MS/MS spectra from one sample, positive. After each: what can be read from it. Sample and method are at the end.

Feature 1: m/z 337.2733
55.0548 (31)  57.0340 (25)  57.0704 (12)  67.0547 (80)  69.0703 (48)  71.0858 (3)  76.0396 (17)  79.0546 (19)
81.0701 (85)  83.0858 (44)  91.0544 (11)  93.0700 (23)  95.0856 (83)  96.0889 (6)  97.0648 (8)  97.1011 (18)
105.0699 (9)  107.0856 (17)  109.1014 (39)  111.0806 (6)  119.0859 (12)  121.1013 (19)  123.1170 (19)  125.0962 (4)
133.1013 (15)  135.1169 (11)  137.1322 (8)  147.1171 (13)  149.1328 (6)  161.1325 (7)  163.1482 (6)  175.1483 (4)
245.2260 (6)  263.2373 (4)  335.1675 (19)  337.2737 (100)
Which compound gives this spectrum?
The ion is C21H37O3+. Confidence 1.00. tR 7.0 min.
Annotated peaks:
337.2737: precursor
263.2373: C18H31O+ (loss of C3H6O2)
245.2260: C18H29+ (loss of C3H8O3)
175.1483: C13H19+
163.1482: C12H19+
161.1325: C12H17+
149.1328: C11H17+
147.1171: C11H15+
137.1322: C10H17+
135.1169: C10H15+
133.1013: C10H13+
125.0962: C8H13O+
123.1170: C9H15+
121.1013: C9H13+
119.0859: C9H11+
111.0806: C7H11O+
109.1014: C8H13+
107.0856: C8H11+
105.0699: C8H9+
97.1011: C7H13+
97.0648: C6H9O+
95.0856: C7H11+
93.0700: C7H9+
91.0544: C7H7+
83.0858: C6H11+
81.0701: C6H9+
79.0546: C6H7+
69.0703: C5H9+
67.0547: C5H7+
57.0704: C4H9+
57.0340: C3H5O+
55.0548: C4H7+

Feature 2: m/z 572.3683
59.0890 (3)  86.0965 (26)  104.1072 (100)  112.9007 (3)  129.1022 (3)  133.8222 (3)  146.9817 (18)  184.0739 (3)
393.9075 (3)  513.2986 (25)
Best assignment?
Ion C28H56NNaO7P+, likely [M+Na]+ of C28H56NO7P; structure open. Class: Glycerophospholipids. Confidence 0.97. tR 7.0 min.
Annotated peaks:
146.9817: C2H5NaO4P+
104.1072: C5H14NO+
86.0965: C5H12N+

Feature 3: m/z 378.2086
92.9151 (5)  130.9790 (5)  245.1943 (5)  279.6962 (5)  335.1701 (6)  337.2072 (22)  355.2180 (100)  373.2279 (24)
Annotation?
No confident match or formula. tR 7.1 min.

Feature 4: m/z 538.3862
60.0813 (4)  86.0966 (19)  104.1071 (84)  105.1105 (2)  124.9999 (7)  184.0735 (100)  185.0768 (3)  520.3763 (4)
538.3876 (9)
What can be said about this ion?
Lipid: LPC 19:0 (C27H56NO7P, [M+H]+). tR 7.2 min.
Annotated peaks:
538.3876: precursor
184.0735: C5H15NO4P+
124.9999: C2H6O4P+
104.1071: C5H14NO+
86.0966: C5H12N+

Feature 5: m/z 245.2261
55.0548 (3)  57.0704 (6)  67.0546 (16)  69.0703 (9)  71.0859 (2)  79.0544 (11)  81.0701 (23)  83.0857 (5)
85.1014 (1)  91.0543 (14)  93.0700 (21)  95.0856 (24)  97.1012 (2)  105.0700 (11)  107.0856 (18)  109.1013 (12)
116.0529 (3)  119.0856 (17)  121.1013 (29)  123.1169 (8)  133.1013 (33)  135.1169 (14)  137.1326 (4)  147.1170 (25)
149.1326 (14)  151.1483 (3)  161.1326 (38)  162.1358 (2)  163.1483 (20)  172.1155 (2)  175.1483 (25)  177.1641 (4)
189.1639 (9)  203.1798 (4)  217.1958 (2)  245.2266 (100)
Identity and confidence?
The ion is C18H29+. Confidence 1.00. tR 7.3 min.
Annotated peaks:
245.2266: precursor
217.1958: C16H25+ (loss of C2H4)
203.1798: C15H23+ (loss of C3H6)
189.1639: C14H21+ (loss of C4H8)
177.1641: C13H21+ (loss of C5H8)
175.1483: C13H19+ (loss of C5H10)
163.1483: C12H19+ (loss of C6H10)
161.1326: C12H17+ (loss of C6H12)
151.1483: C11H19+ (loss of C7H10)
149.1326: C11H17+ (loss of C7H12)
147.1170: C11H15+ (loss of C7H14)
137.1326: C10H17+
135.1169: C10H15+
133.1013: C10H13+
123.1169: C9H15+
121.1013: C9H13+
119.0856: C9H11+
109.1013: C8H13+
107.0856: C8H11+
105.0700: C8H9+
97.1012: C7H13+
95.0856: C7H11+
93.0700: C7H9+
91.0543: C7H7+
83.0857: C6H11+
81.0701: C6H9+
79.0544: C6H7+
71.0859: C5H11+
69.0703: C5H9+
67.0546: C5H7+
57.0704: C4H9+
55.0548: C4H7+

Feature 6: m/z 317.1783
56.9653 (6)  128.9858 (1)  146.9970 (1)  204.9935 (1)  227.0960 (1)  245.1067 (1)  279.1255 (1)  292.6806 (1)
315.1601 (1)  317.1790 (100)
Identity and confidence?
Unassigned. tR 7.5 min.

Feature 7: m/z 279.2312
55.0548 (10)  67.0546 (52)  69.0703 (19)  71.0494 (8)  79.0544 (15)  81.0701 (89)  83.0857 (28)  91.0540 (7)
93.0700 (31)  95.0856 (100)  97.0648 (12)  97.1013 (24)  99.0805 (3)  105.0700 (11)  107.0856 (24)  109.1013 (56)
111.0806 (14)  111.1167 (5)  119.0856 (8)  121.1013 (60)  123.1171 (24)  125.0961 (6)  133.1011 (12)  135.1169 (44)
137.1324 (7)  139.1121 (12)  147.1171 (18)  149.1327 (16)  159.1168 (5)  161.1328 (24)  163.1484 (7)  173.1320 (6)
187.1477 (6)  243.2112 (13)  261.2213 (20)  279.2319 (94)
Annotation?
The ion is C18H31O2+. Confidence 1.00. tR 7.6 min.
Annotated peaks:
279.2319: precursor
261.2213: C18H29O+ (loss of H2O)
243.2112: C18H27+ (loss of 2 H2O)
163.1484: C12H19+
161.1328: C12H17+
149.1327: C11H17+
147.1171: C11H15+
139.1121: C9H15O+
137.1324: C10H17+
135.1169: C10H15+
133.1011: C10H13+
125.0961: C8H13O+
123.1171: C9H15+
121.1013: C9H13+
119.0856: C9H11+
111.1167: C8H15+
111.0806: C7H11O+
109.1013: C8H13+
107.0856: C8H11+
105.0700: C8H9+
97.1013: C7H13+
97.0648: C6H9O+
95.0856: C7H11+
93.0700: C7H9+
91.0540: C7H7+
83.0857: C6H11+
81.0701: C6H9+
79.0544: C6H7+
71.0494: C4H7O+
69.0703: C5H9+
67.0546: C5H7+
55.0548: C4H7+

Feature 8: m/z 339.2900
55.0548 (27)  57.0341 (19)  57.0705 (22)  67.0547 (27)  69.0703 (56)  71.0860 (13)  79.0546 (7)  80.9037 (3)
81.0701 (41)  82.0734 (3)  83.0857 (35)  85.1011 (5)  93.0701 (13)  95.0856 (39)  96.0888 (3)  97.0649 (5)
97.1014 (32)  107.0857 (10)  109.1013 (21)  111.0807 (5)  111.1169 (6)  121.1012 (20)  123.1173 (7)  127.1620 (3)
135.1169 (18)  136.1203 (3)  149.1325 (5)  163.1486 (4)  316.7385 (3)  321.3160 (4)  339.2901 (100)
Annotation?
Ion C21H39O3+, likely [M+H-H2O]+ of C21H40O4; structure open. Class: Glycerolipids. Confidence 0.98. tR 7.7 min.
Annotated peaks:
339.2901: precursor
163.1486: C12H19+
149.1325: C11H17+
135.1169: C10H15+
123.1173: C9H15+
121.1012: C9H13+
111.1169: C8H15+
111.0807: C7H11O+
109.1013: C8H13+
107.0857: C8H11+
97.1014: C7H13+
97.0649: C6H9O+
95.0856: C7H11+
93.0701: C7H9+
85.1011: C6H13+
83.0857: C6H11+
81.0701: C6H9+
79.0546: C6H7+
71.0860: C5H11+
69.0703: C5H9+
67.0547: C5H7+
57.0705: C4H9+
57.0341: C3H5O+
55.0548: C4H7+

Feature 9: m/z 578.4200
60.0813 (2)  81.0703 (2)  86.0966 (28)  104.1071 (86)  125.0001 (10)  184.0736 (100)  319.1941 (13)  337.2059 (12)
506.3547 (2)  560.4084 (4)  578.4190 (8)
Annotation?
[M+H]+ of LPC 22:1, C30H60NO7P (rule-based lipid annotation). tR 7.7 min.
Annotated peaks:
578.4190: precursor
184.0736: C5H15NO4P+
125.0001: C2H6O4P+
104.1071: C5H14NO+
86.0966: C5H12N+

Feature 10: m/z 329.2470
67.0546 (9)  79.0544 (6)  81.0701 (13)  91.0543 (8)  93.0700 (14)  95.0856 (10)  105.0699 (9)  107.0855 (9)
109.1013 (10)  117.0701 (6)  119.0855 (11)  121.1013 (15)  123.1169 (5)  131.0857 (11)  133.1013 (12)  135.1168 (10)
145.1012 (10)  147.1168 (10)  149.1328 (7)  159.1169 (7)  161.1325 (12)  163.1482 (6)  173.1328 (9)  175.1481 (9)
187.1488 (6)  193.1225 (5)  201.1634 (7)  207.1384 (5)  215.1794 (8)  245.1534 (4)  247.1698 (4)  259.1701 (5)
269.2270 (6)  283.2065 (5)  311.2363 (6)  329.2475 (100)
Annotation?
The ion is C22H33O2+. Class: Fatty Acyls. Confidence 1.00. tR 7.8 min.
Annotated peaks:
329.2475: precursor
311.2363: C22H31O+ (loss of H2O)
283.2065: C20H27O+ (loss of C2H6O)
269.2270: C20H29+ (loss of C2H4O2)
259.1701: C17H23O2+ (loss of C5H10)
247.1698: C16H23O2+ (loss of C6H10)
245.1534: C16H21O2+ (loss of C6H12)
215.1794: C16H23+
207.1384: C13H19O2+
201.1634: C15H21+
193.1225: C12H17O2+
187.1488: C14H19+
175.1481: C13H19+
173.1328: C13H17+
163.1482: C12H19+
161.1325: C12H17+
159.1169: C12H15+
149.1328: C11H17+
147.1168: C11H15+
145.1012: C11H13+
135.1168: C10H15+
133.1013: C10H13+
131.0857: C10H11+
123.1169: C9H15+
121.1013: C9H13+
119.0855: C9H11+
117.0701: C9H9+
109.1013: C8H13+
107.0855: C8H11+
105.0699: C8H9+
95.0856: C7H11+
93.0700: C7H9+
91.0543: C7H7+
81.0701: C6H9+
79.0544: C6H7+
67.0546: C5H7+

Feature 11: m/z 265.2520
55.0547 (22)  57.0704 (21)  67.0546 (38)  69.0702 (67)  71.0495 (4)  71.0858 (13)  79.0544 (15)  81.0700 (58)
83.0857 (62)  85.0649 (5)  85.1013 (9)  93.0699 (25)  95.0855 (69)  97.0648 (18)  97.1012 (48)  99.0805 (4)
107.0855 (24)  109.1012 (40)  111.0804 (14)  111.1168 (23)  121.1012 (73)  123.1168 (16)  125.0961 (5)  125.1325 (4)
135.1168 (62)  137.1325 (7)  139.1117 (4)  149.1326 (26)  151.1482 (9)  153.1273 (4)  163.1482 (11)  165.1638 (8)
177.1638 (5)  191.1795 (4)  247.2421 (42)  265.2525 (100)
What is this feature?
The ion is C18H33O+. Class: Fatty Acyls. Confidence 1.00. tR 7.8 min.
Annotated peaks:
265.2525: precursor
247.2421: C18H31+ (loss of H2O)
191.1795: C14H23+ (loss of C4H10O)
177.1638: C13H21+ (loss of C5H12O)
165.1638: C12H21+
163.1482: C12H19+
153.1273: C10H17O+
151.1482: C11H19+
149.1326: C11H17+
139.1117: C9H15O+
137.1325: C10H17+
135.1168: C10H15+
125.1325: C9H17+
125.0961: C8H13O+
123.1168: C9H15+
121.1012: C9H13+
111.1168: C8H15+
111.0804: C7H11O+
109.1012: C8H13+
107.0855: C8H11+
99.0805: C6H11O+
97.1012: C7H13+
97.0648: C6H9O+
95.0855: C7H11+
93.0699: C7H9+
85.1013: C6H13+
85.0649: C5H9O+
83.0857: C6H11+
81.0700: C6H9+
79.0544: C6H7+
71.0858: C5H11+
71.0495: C4H7O+
69.0702: C5H9+
67.0546: C5H7+
57.0704: C4H9+
55.0547: C4H7+

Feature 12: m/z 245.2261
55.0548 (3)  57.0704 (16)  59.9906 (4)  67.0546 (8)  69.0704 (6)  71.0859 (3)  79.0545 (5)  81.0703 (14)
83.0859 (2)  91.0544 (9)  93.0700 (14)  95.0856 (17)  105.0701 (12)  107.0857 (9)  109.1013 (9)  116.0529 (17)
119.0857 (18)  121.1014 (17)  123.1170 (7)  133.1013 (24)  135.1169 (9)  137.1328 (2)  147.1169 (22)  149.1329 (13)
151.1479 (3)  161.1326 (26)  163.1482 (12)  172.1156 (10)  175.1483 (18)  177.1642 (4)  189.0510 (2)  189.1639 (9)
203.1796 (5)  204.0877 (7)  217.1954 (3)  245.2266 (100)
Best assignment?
The ion is C18H29+. Confidence 1.00. tR 7.9 min.
Annotated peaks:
245.2266: precursor
217.1954: C16H25+ (loss of C2H4)
203.1796: C15H23+ (loss of C3H6)
189.1639: C14H21+ (loss of C4H8)
177.1642: C13H21+ (loss of C5H8)
175.1483: C13H19+ (loss of C5H10)
163.1482: C12H19+ (loss of C6H10)
161.1326: C12H17+ (loss of C6H12)
151.1479: C11H19+ (loss of C7H10)
149.1329: C11H17+ (loss of C7H12)
147.1169: C11H15+ (loss of C7H14)
137.1328: C10H17+
135.1169: C10H15+
133.1013: C10H13+
123.1170: C9H15+
121.1014: C9H13+
119.0857: C9H11+
109.1013: C8H13+
107.0857: C8H11+
105.0701: C8H9+
95.0856: C7H11+
93.0700: C7H9+
91.0544: C7H7+
83.0859: C6H11+
81.0703: C6H9+
79.0545: C6H7+
71.0859: C5H11+
69.0704: C5H9+
67.0546: C5H7+
57.0704: C4H9+
55.0548: C4H7+

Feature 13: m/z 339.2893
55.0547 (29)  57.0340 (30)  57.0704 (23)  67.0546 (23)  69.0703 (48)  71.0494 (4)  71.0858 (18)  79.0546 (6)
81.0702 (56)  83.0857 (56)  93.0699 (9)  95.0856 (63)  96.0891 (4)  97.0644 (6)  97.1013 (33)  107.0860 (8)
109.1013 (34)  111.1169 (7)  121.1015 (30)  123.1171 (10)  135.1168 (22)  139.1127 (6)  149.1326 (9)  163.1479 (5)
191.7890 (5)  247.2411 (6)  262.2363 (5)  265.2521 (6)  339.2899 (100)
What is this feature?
Ion C21H39O3+, likely [M+H-H2O]+ of C21H40O4; structure open. Class: Glycerolipids. Confidence 0.98. tR 8.2 min.
Annotated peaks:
339.2899: precursor
265.2521: C18H33O+ (loss of C3H6O2)
163.1479: C12H19+
149.1326: C11H17+
139.1127: C9H15O+
135.1168: C10H15+
123.1171: C9H15+
121.1015: C9H13+
111.1169: C8H15+
109.1013: C8H13+
107.0860: C8H11+
97.1013: C7H13+
97.0644: C6H9O+
95.0856: C7H11+
93.0699: C7H9+
83.0857: C6H11+
81.0702: C6H9+
79.0546: C6H7+
71.0858: C5H11+
71.0494: C4H7O+
69.0703: C5H9+
67.0546: C5H7+
57.0704: C4H9+
57.0340: C3H5O+
55.0547: C4H7+

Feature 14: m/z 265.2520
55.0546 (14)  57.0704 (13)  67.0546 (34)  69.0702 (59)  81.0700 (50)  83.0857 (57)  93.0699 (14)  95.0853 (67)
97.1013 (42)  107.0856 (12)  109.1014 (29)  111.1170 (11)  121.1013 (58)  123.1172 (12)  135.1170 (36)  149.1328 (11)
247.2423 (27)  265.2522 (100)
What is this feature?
FA 18:1, C18H34O2, [M+H-H2O]+ (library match). The chain is known only by its carbons and double bonds. Belongs to fatty acid. tR 8.6 min.
Annotated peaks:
265.2522: precursor
247.2423: C18H31+ (loss of H2O)
149.1328: C11H17+
135.1170: C10H15+
123.1172: C9H15+
121.1013: C9H13+
111.1170: C8H15+
109.1014: C8H13+
107.0856: C8H11+
97.1013: C7H13+
95.0853: C7H11+
93.0699: C7H9+
83.0857: C6H11+
81.0700: C6H9+
69.0702: C5H9+
67.0546: C5H7+
57.0704: C4H9+
55.0546: C4H7+

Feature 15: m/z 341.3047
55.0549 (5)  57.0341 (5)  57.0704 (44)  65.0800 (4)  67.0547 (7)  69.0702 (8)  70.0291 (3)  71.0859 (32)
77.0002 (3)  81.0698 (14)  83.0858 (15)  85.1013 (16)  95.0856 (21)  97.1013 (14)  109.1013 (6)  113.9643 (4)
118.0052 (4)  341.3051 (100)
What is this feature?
The ion is C21H41O3+. Class: Glycerolipids. Confidence 1.00. tR 8.7 min.
Annotated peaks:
341.3051: precursor
109.1013: C8H13+
97.1013: C7H13+
95.0856: C7H11+
85.1013: C6H13+
83.0858: C6H11+
81.0698: C6H9+
71.0859: C5H11+
69.0702: C5H9+
67.0547: C5H7+
57.0704: C4H9+
57.0341: C3H5O+
55.0549: C4H7+

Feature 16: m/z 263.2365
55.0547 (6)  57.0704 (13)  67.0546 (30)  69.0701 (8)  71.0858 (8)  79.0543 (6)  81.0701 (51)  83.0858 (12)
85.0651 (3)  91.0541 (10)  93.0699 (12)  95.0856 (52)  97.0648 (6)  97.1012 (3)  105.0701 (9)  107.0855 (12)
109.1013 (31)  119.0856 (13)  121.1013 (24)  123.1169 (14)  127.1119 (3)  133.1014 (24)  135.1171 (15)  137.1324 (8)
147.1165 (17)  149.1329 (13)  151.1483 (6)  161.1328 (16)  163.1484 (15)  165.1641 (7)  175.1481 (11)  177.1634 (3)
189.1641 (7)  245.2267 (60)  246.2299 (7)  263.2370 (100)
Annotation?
The ion is C18H31O+. Class: Fatty Acyls. Confidence 1.00. tR 8.8 min.
Annotated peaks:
263.2370: precursor
245.2267: C18H29+ (loss of H2O)
189.1641: C14H21+ (loss of C4H10O)
177.1634: C13H21+ (loss of C5H10O)
175.1481: C13H19+ (loss of C5H12O)
165.1641: C12H21+ (loss of C6H10O)
163.1484: C12H19+
161.1328: C12H17+
151.1483: C11H19+
149.1329: C11H17+
147.1165: C11H15+
137.1324: C10H17+
135.1171: C10H15+
133.1014: C10H13+
127.1119: C8H15O+
123.1169: C9H15+
121.1013: C9H13+
119.0856: C9H11+
109.1013: C8H13+
107.0855: C8H11+
105.0701: C8H9+
97.1012: C7H13+
97.0648: C6H9O+
95.0856: C7H11+
93.0699: C7H9+
91.0541: C7H7+
85.0651: C5H9O+
83.0858: C6H11+
81.0701: C6H9+
79.0543: C6H7+
71.0858: C5H11+
69.0701: C5H9+
67.0546: C5H7+
57.0704: C4H9+
55.0547: C4H7+

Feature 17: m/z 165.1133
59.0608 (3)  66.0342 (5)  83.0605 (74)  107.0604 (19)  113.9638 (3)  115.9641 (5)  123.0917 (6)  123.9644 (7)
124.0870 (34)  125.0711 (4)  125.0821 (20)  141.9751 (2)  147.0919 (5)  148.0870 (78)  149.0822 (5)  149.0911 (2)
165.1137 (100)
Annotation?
The ion is C8H13N4+. Confidence 1.00. tR 11.8 min.
Annotated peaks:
165.1137: precursor
149.0822: C7H9N4+ (loss of CH4)
148.0870: C8H10N3+ (loss of NH3)
125.0821: C5H9N4+ (loss of C3H4)
124.0870: C6H10N3+ (loss of C2H3N)
123.0917: C7H11N2+ (loss of CH2N2)
107.0604: C6H7N2+ (loss of C2H6N2)
83.0605: C4H7N2+ (loss of C4H6N2)
66.0342: C4H4N+ (loss of C4H9N3)
59.0608: C2H7N2+

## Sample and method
Species: Mus musculus
Instrument: Q Exactive
Study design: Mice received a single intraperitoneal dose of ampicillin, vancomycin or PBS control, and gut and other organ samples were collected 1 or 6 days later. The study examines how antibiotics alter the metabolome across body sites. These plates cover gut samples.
Extract: methanol-water (1:1)
Material: ileum
Method: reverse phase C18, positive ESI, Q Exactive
Title: ABX 3D Mouse Plates 1-16
